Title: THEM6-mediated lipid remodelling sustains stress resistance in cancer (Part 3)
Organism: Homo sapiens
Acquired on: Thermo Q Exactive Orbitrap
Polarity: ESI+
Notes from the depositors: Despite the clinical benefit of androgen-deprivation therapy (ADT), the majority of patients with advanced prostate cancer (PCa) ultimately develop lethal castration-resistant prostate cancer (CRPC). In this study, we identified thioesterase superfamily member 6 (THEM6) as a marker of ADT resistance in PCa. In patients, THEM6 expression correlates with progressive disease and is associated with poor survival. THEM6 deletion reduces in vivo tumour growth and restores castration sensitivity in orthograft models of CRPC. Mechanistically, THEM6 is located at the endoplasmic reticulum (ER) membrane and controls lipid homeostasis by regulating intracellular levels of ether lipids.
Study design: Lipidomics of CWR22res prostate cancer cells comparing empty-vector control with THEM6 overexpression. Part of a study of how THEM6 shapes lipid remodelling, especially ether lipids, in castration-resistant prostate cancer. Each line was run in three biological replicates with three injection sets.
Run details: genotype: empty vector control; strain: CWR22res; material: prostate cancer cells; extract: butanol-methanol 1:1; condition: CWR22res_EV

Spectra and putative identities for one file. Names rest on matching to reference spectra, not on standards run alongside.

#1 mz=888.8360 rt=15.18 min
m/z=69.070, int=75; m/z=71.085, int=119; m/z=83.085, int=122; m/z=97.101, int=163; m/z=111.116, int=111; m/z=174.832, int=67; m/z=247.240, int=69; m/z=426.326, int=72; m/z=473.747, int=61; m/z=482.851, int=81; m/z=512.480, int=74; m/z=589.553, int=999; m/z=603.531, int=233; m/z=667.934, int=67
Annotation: [M+NH4]+ of C57H106O5. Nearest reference: TG O-54:3; the fit is partial.
Peak assignments: 71.085 C5H11+; 83.085 C6H11+; 97.101 C7H13+; 111.116 C8H15+; 589.553 C39H73O3+; 603.531 C39H71O4+

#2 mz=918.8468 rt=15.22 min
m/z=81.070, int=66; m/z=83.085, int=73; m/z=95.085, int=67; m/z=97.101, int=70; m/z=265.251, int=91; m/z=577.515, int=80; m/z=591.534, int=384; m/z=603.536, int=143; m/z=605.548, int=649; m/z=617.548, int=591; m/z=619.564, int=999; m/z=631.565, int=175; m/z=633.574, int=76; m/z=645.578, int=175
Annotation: Level 3: TG 55:2 | C58H108O6 | [M+NH4]+.
Peak assignments: 81.070 C6H9+; 83.085 C6H11+; 95.085 C7H11+; 97.101 C7H13+; 265.251 C18H33O+; 577.515 C37H69O4+; 591.534 C38H71O4+; 605.548 C39H73O4+; 617.548 C40H73O4+; 619.564 C40H75O4+; 631.565 C41H75O4+; 645.578 C42H77O4+

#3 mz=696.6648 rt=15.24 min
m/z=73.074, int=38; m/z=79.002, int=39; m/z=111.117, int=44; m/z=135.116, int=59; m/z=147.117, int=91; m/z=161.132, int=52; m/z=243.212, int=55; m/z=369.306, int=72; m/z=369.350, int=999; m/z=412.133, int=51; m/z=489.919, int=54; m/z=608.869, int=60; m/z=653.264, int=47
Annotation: Lipid: CE 20:1 (C47H82O2, [M+NH4]+). The chain is known only by its carbons and double bonds.
Peak assignments: 111.117 C8H15+; 135.116 C10H15+; 147.117 C11H15+; 161.132 C12H17+; 369.350 C27H45+

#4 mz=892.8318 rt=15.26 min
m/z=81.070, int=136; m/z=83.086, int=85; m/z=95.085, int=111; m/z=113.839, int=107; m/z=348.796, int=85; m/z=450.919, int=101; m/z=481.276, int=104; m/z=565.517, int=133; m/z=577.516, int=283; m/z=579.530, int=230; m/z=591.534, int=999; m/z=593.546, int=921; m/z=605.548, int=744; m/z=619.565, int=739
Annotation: Level 3: TG 53:1 | C56H106O6 | [M+NH4]+.
Peak assignments: 81.070 C6H9+; 83.086 C6H11+; 95.085 C7H11+; 565.517 C36H69O4+; 577.516 C37H69O4+; 579.530 C37H71O4+; 591.534 C38H71O4+; 593.546 C38H73O4+; 605.548 C39H73O4+; 619.565 C40H75O4+

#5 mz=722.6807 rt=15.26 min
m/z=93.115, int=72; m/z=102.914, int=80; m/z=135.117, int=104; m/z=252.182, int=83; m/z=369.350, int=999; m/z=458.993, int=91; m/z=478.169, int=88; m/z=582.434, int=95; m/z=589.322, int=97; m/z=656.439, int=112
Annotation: [M+NH4]+ of CE 22:2, C49H84O2 (rule-based lipid annotation).
Peak assignments: 135.117 C10H15+; 369.350 C27H45+

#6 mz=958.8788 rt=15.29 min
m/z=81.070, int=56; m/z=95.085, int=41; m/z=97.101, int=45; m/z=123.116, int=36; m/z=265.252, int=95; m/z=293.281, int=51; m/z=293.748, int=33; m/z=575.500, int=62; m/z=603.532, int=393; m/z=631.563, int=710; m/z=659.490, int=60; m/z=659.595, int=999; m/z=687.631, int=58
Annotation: Lipid: TG 58:3 (C61H112O6, [M+NH4]+).
Peak assignments: 81.070 C6H9+; 95.085 C7H11+; 97.101 C7H13+; 265.252 C18H33O+; 575.500 C37H67O4+; 603.532 C39H71O4+; 631.563 C41H75O4+; 659.595 C43H79O4+

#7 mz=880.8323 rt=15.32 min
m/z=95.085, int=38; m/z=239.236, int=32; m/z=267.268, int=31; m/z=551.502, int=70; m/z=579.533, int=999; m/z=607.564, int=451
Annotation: Lipid: TG 52:0 (C55H106O6, [M+NH4]+). Only the total of carbons and double bonds is known.
Peak assignments: 551.502 C35H67O4+; 579.533 C37H71O4+; 607.564 C39H75O4+

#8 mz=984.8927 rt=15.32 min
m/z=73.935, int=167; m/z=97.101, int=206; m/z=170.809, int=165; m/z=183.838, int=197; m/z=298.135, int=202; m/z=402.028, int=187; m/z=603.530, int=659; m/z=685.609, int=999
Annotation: Level 3: TG 60:4 | C63H114O6 | [M+NH4]+.
Peak assignments: 97.101 C7H13+; 603.530 C39H71O4+; 685.609 C45H81O4+

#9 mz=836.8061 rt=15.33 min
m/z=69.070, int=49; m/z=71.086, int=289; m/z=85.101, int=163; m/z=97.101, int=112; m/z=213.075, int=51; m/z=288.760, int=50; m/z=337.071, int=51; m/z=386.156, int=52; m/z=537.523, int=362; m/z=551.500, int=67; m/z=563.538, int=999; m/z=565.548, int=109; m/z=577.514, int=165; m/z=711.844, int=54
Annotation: Ion C53H106NO5+, likely [M+NH4]+ of C53H102O5; structure open.
Peak assignments: 69.070 C5H9+; 71.086 C5H11+; 85.101 C6H13+; 97.101 C7H13+; 537.523 C35H69O3+; 551.500 C35H67O4+; 563.538 C37H71O3+

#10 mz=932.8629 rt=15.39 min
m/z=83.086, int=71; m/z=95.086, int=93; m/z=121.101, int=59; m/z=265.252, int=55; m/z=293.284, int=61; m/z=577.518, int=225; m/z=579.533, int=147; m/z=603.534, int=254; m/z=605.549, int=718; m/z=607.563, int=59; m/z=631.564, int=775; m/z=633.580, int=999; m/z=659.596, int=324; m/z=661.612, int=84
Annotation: triacylglycerol; TG 56:2; C59H110O6; [M+NH4]+. Only the total of carbons and double bonds is known.
Peak assignments: 83.086 C6H11+; 95.086 C7H11+; 121.101 C9H13+; 265.252 C18H33O+; 293.284 C20H37O+; 577.518 C37H69O4+; 579.533 C37H71O4+; 603.534 C39H71O4+; 605.549 C39H73O4+; 607.563 C39H75O4+; 631.564 C41H75O4+; 633.580 C41H77O4+; 659.596 C43H79O4+; 661.612 C43H81O4+

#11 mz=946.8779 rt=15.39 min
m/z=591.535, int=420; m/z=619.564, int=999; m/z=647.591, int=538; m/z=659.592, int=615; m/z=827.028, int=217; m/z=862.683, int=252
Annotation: Level 3: TG 57:2 | C60H112O6 | [M+NH4]+.
Peak assignments: 591.535 C38H71O4+; 619.564 C40H75O4+; 659.592 C43H79O4+

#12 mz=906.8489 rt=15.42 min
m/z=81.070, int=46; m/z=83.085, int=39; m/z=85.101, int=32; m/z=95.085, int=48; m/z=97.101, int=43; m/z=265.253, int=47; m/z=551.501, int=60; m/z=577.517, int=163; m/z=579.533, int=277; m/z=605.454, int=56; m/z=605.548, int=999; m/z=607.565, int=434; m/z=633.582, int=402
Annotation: [M+NH4]+ of TG 54:1, C57H108O6 (rule-based lipid annotation).
Peak assignments: 81.070 C6H9+; 95.085 C7H11+; 97.101 C7H13+; 551.501 C35H67O4+; 577.517 C37H69O4+; 579.533 C37H71O4+; 605.548 C39H73O4+; 607.565 C39H75O4+; 633.582 C41H77O4+

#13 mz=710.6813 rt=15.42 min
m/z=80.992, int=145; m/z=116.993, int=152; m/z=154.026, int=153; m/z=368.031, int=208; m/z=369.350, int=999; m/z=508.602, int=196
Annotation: Fragments are those of a cholesteryl ester. Mass fits CE 21:1, C48H84O2, as [M+NH4]+.
Peak assignments: 369.350 C27H45+

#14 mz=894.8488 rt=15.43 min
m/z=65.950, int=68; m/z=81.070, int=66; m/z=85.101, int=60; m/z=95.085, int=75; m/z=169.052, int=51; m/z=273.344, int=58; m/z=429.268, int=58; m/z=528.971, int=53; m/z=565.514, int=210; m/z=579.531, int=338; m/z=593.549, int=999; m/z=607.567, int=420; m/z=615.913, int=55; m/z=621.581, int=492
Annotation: [M+NH4]+ of TG 53:0, C56H108O6 (rule-based lipid annotation).
Peak assignments: 81.070 C6H9+; 85.101 C6H13+; 95.085 C7H11+; 565.514 C36H69O4+; 579.531 C37H71O4+; 593.549 C38H73O4+; 621.581 C40H77O4+

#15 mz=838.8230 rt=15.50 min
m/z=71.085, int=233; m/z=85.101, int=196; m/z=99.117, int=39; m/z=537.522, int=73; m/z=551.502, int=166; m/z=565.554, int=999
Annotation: Ion C53H108NO5+, likely [M+NH4]+ of C53H104O5; structure open.
Peak assignments: 71.085 C5H11+; 85.101 C6H13+; 537.522 C35H69O3+; 565.554 C37H73O3+

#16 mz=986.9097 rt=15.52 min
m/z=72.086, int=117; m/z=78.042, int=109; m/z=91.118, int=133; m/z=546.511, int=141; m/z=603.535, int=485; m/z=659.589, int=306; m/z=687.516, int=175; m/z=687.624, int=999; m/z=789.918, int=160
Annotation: Lipid: TG 60:3 (C63H116O6, [M+NH4]+).
Peak assignments: 603.535 C39H71O4+; 687.624 C45H83O4+

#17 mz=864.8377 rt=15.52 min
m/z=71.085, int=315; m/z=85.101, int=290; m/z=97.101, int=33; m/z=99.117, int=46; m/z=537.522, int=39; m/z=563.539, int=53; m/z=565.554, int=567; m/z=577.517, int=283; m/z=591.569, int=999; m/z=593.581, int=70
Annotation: Ion C55H110NO5+, likely [M+NH4]+ of C55H106O5; structure open.
Peak assignments: 71.085 C5H11+; 85.101 C6H13+; 99.117 C7H15+; 563.539 C37H71O3+; 565.554 C37H73O3+; 591.569 C39H75O3+

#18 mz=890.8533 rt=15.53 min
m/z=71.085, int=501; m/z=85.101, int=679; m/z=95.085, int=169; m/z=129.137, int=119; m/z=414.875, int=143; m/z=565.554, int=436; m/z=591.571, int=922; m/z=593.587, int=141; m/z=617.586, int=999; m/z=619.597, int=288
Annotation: Tentative composition C57H112NO5+.
Peak assignments: 71.085 C5H11+; 85.101 C6H13+; 95.085 C7H11+; 565.554 C37H73O3+; 591.571 C39H75O3+; 593.587 C39H77O3+; 617.586 C41H77O3+; 619.597 C41H79O3+

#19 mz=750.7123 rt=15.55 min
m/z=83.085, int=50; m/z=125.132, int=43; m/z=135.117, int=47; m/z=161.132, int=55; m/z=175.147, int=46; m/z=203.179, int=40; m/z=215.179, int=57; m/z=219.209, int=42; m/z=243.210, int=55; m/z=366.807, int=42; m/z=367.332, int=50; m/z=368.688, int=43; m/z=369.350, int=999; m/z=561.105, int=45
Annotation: [M+NH4]+ of CE 24:2, C51H88O2 (rule-based lipid annotation). Double-bond position and branching are not determined.
Peak assignments: 83.085 C6H11+; 125.132 C9H17+; 135.117 C10H15+; 161.132 C12H17+; 175.147 C13H19+; 215.179 C16H23+; 243.210 C18H27+; 369.350 C27H45+

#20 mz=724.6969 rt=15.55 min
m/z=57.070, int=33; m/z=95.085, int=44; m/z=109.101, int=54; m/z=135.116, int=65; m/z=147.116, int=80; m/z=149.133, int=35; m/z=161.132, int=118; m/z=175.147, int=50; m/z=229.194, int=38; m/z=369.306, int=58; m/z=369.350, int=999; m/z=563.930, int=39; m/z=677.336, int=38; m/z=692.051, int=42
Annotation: cholesteryl ester; CE 22:1; C49H86O2; [M+NH4]+. Double-bond position and branching are not determined.
Peak assignments: 95.085 C7H11+; 109.101 C8H13+; 135.116 C10H15+; 147.116 C11H15+; 161.132 C12H17+; 175.147 C13H19+; 369.350 C27H45+

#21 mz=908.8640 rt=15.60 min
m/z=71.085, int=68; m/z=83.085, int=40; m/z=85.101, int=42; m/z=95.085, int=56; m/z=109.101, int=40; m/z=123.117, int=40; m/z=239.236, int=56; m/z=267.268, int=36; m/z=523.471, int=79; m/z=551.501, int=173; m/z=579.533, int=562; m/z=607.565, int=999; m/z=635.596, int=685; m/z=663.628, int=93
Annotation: triacylglycerol; TG 54:0; C57H110O6; [M+NH4]+.
Peak assignments: 71.085 C5H11+; 85.101 C6H13+; 95.085 C7H11+; 123.117 C9H15+; 239.236 C16H31O+; 523.471 C33H63O4+; 551.501 C35H67O4+; 579.533 C37H71O4+; 607.565 C39H75O4+; 635.596 C41H79O4+; 663.628 C43H83O4+

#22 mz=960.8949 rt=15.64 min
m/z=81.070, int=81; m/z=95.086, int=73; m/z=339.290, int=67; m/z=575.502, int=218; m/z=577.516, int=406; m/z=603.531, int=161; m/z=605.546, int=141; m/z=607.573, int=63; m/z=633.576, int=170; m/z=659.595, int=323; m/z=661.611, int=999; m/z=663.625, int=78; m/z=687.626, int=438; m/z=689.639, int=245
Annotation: Level 3: TG 58:2 | C61H114O6 | [M+NH4]+. Only the total of carbons and double bonds is known.
Peak assignments: 81.070 C6H9+; 95.086 C7H11+; 339.290 C21H39O3+; 575.502 C37H67O4+; 577.516 C37H69O4+; 603.531 C39H71O4+; 605.546 C39H73O4+; 633.576 C41H77O4+; 659.595 C43H79O4+; 661.611 C43H81O4+; 663.625 C43H83O4+; 687.626 C45H83O4+; 689.639 C45H85O4+

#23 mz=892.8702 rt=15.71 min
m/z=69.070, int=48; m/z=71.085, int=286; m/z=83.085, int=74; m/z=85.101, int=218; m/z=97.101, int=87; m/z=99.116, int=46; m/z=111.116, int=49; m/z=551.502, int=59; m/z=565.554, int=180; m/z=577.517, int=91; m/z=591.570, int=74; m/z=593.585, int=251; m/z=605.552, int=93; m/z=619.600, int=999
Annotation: Tentative composition C57H114NO5+.
Peak assignments: 69.070 C5H9+; 71.085 C5H11+; 83.085 C6H11+; 85.101 C6H13+; 97.101 C7H13+; 99.116 C7H15+; 111.116 C8H15+; 551.502 C35H67O4+; 565.554 C37H73O3+; 591.570 C39H75O3+; 593.585 C39H77O3+; 619.600 C41H79O3+

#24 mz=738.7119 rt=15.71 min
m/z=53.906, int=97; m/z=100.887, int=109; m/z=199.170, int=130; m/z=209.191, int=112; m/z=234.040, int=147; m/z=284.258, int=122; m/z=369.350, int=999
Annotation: Lipid: CE 23:1 (C50H88O2, [M+NH4]+). Double-bond position and branching are not determined.
Peak assignments: 284.258 C17H34NO2+; 369.350 C27H45+

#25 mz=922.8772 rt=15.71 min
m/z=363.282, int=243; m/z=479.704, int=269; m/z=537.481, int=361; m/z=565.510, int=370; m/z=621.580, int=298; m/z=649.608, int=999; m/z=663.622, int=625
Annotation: triacylglycerol; TG 55:0; C58H112O6; [M+NH4]+.
Peak assignments: 621.580 C40H77O4+; 649.608 C42H81O4+

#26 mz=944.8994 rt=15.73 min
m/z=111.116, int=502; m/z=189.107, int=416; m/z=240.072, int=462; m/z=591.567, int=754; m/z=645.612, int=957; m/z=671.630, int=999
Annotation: Tentative composition C61H118NO5+.
Peak assignments: 111.116 C8H15+; 591.567 C39H75O3+; 671.630 C45H83O3+

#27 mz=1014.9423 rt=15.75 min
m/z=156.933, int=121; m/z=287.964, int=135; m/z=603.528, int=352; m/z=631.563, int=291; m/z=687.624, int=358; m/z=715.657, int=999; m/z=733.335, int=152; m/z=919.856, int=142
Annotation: triacylglycerol; TG 62:3; C65H120O6; [M+NH4]+.
Peak assignments: 631.563 C41H75O4+; 687.624 C45H83O4+; 715.657 C47H87O4+

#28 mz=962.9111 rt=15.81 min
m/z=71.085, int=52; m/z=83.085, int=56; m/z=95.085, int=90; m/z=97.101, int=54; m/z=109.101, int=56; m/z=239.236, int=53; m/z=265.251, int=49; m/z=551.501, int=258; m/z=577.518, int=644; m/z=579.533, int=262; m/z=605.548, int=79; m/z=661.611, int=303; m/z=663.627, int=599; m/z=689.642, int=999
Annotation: [M+NH4]+ of TG 58:1, C61H116O6 (rule-based lipid annotation). Sum composition; the individual chains are not resolved.
Peak assignments: 71.085 C5H11+; 83.085 C6H11+; 95.085 C7H11+; 97.101 C7H13+; 109.101 C8H13+; 239.236 C16H31O+; 265.251 C18H33O+; 551.501 C35H67O4+; 577.518 C37H69O4+; 579.533 C37H71O4+; 605.548 C39H73O4+; 661.611 C43H81O4+; 663.627 C43H83O4+; 689.642 C45H85O4+

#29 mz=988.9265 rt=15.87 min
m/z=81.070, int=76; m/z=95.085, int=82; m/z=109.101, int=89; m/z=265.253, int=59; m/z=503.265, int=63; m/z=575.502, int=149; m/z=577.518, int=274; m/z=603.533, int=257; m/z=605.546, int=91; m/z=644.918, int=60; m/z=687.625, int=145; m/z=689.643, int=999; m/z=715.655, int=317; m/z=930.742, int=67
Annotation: triacylglycerol; TG 60:2; C63H118O6; [M+NH4]+.
Peak assignments: 81.070 C6H9+; 95.085 C7H11+; 109.101 C8H13+; 265.253 C18H33O+; 575.502 C37H67O4+; 577.518 C37H69O4+; 603.533 C39H71O4+; 605.546 C39H73O4+; 687.625 C45H83O4+; 689.643 C45H85O4+; 715.655 C47H87O4+

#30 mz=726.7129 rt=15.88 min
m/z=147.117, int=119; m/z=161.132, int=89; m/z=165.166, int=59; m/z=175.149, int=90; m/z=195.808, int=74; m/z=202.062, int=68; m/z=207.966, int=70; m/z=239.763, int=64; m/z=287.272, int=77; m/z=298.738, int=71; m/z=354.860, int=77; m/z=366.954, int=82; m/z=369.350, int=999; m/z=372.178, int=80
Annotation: Lipid: CE 22:0 (C49H88O2, [M+NH4]+).
Peak assignments: 147.117 C11H15+; 161.132 C12H17+; 287.272 C21H35+; 369.350 C27H45+

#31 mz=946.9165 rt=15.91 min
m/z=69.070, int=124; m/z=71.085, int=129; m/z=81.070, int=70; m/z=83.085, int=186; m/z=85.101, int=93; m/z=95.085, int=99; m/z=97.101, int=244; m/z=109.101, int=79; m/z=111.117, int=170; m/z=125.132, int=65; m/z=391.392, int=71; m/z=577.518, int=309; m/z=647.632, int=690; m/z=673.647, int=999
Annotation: Tentative composition C61H120NO5+.
Peak assignments: 69.070 C5H9+; 71.085 C5H11+; 81.070 C6H9+; 83.085 C6H11+; 85.101 C6H13+; 95.085 C7H11+; 97.101 C7H13+; 109.101 C8H13+; 111.117 C8H15+; 125.132 C9H17+; 391.392 C27H51O+; 577.518 C37H69O4+; 647.632 C43H83O3+; 673.647 C45H85O3+

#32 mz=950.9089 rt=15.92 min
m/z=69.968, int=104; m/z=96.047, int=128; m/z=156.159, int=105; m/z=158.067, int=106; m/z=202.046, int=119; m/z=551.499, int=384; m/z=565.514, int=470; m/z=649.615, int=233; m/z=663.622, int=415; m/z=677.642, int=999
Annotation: Lipid: TG 57:0 (C60H116O6, [M+NH4]+).
Peak assignments: 551.499 C35H67O4+; 677.642 C44H85O4+

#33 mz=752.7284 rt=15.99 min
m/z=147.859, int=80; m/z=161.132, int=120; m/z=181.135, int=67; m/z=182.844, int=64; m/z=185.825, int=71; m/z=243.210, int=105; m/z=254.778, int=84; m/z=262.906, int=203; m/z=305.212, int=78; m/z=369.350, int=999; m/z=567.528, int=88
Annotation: Lipid: CE 24:1 (C51H90O2, [M+NH4]+).
Peak assignments: 161.132 C12H17+; 243.210 C18H27+; 369.350 C27H45+

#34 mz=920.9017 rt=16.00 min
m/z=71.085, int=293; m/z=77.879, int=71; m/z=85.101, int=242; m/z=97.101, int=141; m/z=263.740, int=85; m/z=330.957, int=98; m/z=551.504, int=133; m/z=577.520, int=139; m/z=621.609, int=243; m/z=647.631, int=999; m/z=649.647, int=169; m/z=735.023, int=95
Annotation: Tentative composition C59H118NO5+.
Peak assignments: 71.085 C5H11+; 85.101 C6H13+; 97.101 C7H13+; 551.504 C35H67O4+; 647.631 C43H83O3+; 649.647 C43H85O3+

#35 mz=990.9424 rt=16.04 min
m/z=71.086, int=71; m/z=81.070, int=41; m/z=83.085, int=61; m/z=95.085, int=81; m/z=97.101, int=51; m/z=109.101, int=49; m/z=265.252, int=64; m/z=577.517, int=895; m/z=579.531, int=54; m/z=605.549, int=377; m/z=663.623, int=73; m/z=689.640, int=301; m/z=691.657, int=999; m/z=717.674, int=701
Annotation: triacylglycerol; TG 60:1; C63H120O6; [M+NH4]+. Sum composition; the individual chains are not resolved.
Peak assignments: 71.086 C5H11+; 81.070 C6H9+; 83.085 C6H11+; 95.085 C7H11+; 97.101 C7H13+; 109.101 C8H13+; 265.252 C18H33O+; 577.517 C37H69O4+; 579.531 C37H71O4+; 605.549 C39H73O4+; 663.623 C43H83O4+; 689.640 C45H85O4+; 691.657 C45H87O4+; 717.674 C47H89O4+

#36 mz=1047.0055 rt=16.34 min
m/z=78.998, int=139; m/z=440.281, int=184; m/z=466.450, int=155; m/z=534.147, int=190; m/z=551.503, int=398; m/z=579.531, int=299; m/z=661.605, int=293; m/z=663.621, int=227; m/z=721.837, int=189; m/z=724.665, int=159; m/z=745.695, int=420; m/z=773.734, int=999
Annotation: Ion formula C67H132NO6+; adduct and structure open.
Peak assignments: 466.450 C34H58+•; 579.531 C37H71O4+; 745.695 C48H91NO4+•; 773.734 C51H97O4+
